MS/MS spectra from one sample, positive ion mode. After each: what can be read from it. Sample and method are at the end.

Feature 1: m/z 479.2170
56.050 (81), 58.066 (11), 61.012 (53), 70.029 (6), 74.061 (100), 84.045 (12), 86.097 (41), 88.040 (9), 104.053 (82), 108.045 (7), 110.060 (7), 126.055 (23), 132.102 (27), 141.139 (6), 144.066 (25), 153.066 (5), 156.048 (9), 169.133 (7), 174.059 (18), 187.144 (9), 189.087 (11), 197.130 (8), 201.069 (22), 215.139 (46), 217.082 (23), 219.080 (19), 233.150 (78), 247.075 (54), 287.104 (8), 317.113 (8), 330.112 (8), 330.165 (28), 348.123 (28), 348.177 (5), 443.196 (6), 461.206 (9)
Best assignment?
C19H35N4O8S+; most likely C19H34N4O8S as [M+H]+. No structure assigned. Confidence 1.00. Collision energy 27.5.
Ranked candidates for C19H34N4O8S [M+H]+: 13% CSCCC(N)C(=O)NC(CC(=O)O)C(=O)NC(C(=O)NC(CC(C)C)C(=O)O)C(C)O (in silico); 4% CCC(C)C(NC(=O)C(NC(=O)C(CC(=O)O)NC(=O)C(N)CCSC)C(C)O)C(=O)O (in silico); 83% not listed
Fragment ions: 56.050 = C3H6N+; 58.066 = C3H8N+; 61.012 = C2H5S+; 70.029 = C3H4NO+; 74.061 = C3H8NO+; 84.045 = C4H6NO+; 86.097 = C5H12N+; 88.040 = C3H6NO2+; 104.053 = C4H10NS+; 108.045 = C6H6NO+; 110.060 = C6H8NO+; 126.055 = C6H8NO2+; 132.102 = C6H14NO2+; 141.139 = C8H17N2+; 144.066 = C6H10NO3+; 153.066 = C7H9N2O2+; 156.048 = C7H10NOS+; 169.133 = C9H17N2O+; 174.059 = C7H12NO2S+; 187.144 = C9H19N2O2+; 189.087 = C7H13N2O4+; 197.130 = C10H17N2O2+; 201.069 = C8H13N2O2S+; 215.139 = C10H19N2O3+; 217.082 = C8H13N2O5+; 219.080 = C8H15N2O3S+; 233.150 = C10H21N2O4+; 247.075 = C9H15N2O4S+; 287.104 = C7H19N4O6S+; 330.112 = C13H20N3O5S+; 330.165 = C18H24N3OS+; 348.123 = C13H22N3O6S+; 348.177 = C14H26N3O7+; 443.196 = C19H31N4O6S+ (loss of 2 H2O)

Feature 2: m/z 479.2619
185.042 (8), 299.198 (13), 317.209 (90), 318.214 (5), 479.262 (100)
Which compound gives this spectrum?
C24H40NaO8+; most likely C24H40O8 as [M+Na]+. No structure assigned. Confidence 0.97. Collision energy 27.5.
Fragment ions: 185.042 = C6H10NaO5+; 299.198 = C18H28NaO2+; 317.209 = C18H30NaO3+; 479.262 = C24H40NaO8+ (precursor)

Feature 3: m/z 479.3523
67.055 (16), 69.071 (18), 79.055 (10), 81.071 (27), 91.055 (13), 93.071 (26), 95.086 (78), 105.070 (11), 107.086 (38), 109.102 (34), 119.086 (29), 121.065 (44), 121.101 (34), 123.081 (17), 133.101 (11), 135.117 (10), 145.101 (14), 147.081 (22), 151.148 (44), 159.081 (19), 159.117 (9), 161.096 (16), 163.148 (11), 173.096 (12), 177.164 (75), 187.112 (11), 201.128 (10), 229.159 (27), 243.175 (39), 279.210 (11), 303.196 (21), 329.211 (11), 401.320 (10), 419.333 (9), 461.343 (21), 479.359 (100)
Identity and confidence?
Unassigned. Collision energy 27.5.

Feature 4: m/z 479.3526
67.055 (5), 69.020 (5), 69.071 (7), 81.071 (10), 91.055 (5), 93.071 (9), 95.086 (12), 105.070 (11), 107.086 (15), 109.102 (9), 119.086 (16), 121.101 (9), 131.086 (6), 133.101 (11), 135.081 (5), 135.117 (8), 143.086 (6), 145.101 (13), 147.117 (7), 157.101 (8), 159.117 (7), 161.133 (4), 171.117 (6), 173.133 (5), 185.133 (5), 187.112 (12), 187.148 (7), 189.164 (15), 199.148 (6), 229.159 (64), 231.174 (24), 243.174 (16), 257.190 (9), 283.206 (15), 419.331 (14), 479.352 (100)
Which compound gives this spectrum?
Level 3: related to the [M+H-H2O]+ ion of methyl betulonate, C=C(C)C1CCC2(C(=O)OC)CCC3(C)C(CCC4C5(C)CCC(=O)C(C)(C)C5CCC43C)C12, with +CO (+27.9949 Da). Ion formula C32H47O3+. The scaffold is a hypothesis. Collision energy 27.5.
Fragment ions: 67.055 = C5H7+; 69.071 = C5H9+; 81.071 = C6H9+; 91.055 = C7H7+; 93.071 = C7H9+; 95.086 = C7H11+; 105.070 = C8H9+; 107.086 = C8H11+; 109.102 = C8H13+; 119.086 = C9H11+; 121.101 = C9H13+; 131.086 = C10H11+; 133.101 = C10H13+; 135.081 = C9H11O+; 135.117 = C10H15+; 143.086 = C11H11+; 145.101 = C11H13+; 147.117 = C11H15+; 157.101 = C12H13+; 159.117 = C12H15+; 161.133 = C12H17+; 171.117 = C13H15+; 173.133 = C13H17+; 185.133 = C14H17+; 187.112 = C13H15O+; 187.148 = C14H19+; 189.164 = C14H21+; 199.148 = C15H19+; 229.159 = C16H21O+; 231.174 = C16H23O+; 243.174 = C17H23O+; 419.331 = C30H43O+ (loss of C2H4O2); 479.352 = C32H47O3+ (precursor)

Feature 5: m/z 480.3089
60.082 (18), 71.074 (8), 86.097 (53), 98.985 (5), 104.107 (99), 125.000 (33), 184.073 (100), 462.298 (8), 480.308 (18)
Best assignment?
Fragments are those of a lysophosphatidylcholine. Mass fits LPC 15:1, C23H46NO7P, as [M+H]+. Double-bond position and branching are not determined. Collision energy 27.5.
Fragment ions: 60.082 = C3H10N+; 86.097 = C5H12N+; 98.985 = H4O4P+; 104.107 = C5H14NO+; 125.000 = C2H6O4P+; 184.073 = C5H15NO4P+; 462.298 = C23H45NO6P+ (loss of H2O); 480.308 = C23H47NO7P+ (precursor)

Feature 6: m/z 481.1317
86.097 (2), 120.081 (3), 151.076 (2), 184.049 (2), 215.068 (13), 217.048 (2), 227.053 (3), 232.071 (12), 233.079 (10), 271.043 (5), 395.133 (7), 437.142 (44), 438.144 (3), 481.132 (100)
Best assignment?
C20H26NaO12+; most likely C20H26O12 as [M+Na]+. No structure assigned. Confidence 0.95. Collision energy 27.5.
Ranked candidates for C20H26O12 [M+Na]+: 20% COc1cc(C=CCO)cc(OC)c1OC1OC(COC(=O)CC(=O)O)C(O)C(O)C1O (in silico); 80% not listed
Fragment ions: 151.076 = C9H11O2+; 215.068 = C11H12NaO3+; 217.048 = C10H10NaO4+; 227.053 = C8H12NaO6+; 232.071 = C11H13NaO4+•; 233.079 = C11H14NaO4+; 271.043 = C9H12NaO8+; 395.133 = C17H24NaO9+ (loss of C3H2O3); 437.142 = C19H26NaO10+ (loss of CO2); 481.132 = C20H26NaO12+ (precursor)

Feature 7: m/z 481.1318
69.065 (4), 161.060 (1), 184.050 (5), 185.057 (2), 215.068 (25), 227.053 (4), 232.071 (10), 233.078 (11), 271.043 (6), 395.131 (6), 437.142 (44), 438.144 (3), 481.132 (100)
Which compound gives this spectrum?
C20H26NaO12+; most likely C20H26O12 as [M+Na]+. No structure assigned. Confidence 0.95. Collision energy 27.5.
Ranked candidates for C20H26O12 [M+Na]+: 20% COc1cc(C=CCO)cc(OC)c1OC1OC(COC(=O)CC(=O)O)C(O)C(O)C1O (in silico); 80% not listed
Fragment ions: 184.050 = C10H9NaO2+•; 185.057 = C10H10NaO2+; 215.068 = C11H12NaO3+; 227.053 = C8H12NaO6+; 232.071 = C11H13NaO4+•; 233.078 = C11H14NaO4+; 271.043 = C9H12NaO8+; 395.131 = C17H24NaO9+ (loss of C3H2O3); 437.142 = C19H26NaO10+ (loss of CO2); 481.132 = C20H26NaO12+ (precursor)

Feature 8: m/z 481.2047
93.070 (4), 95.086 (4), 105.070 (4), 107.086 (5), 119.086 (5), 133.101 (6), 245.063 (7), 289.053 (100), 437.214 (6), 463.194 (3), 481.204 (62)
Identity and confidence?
C22H34NaO10+; most likely C22H34O10 as [M+Na]+. No structure assigned. Confidence 0.97. Collision energy 27.5.
Fragment ions: 95.086 = C7H11+; 105.070 = C8H9+; 107.086 = C8H11+; 119.086 = C9H11+; 133.101 = C10H13+; 245.063 = C8H14NaO7+; 289.053 = C9H14NaO9+; 481.204 = C22H34NaO10+ (precursor)

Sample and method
Organism listed for the study: Platycodon grandiflorus
MS platform: Q Exactive
Project: Reference metabolome of Platycodon grandiflorus, several tissues, redundant spectra removed
